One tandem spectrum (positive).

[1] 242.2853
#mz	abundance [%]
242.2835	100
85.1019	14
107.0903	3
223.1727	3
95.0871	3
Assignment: The ion is C16H36N+. Confidence 0.95. Elutes at 719 s.
Assigned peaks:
- 85.1019: C6H13+
- 242.2835: C16H36N+ (precursor)

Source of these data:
Instrument: maXis
Method: RP C18 LC-MS/MS positive, maXis qTOF
Run type: blank
Data set: AMG 500 antibiotics 09222016
Tags: Fecal, American Gut, antibiotic
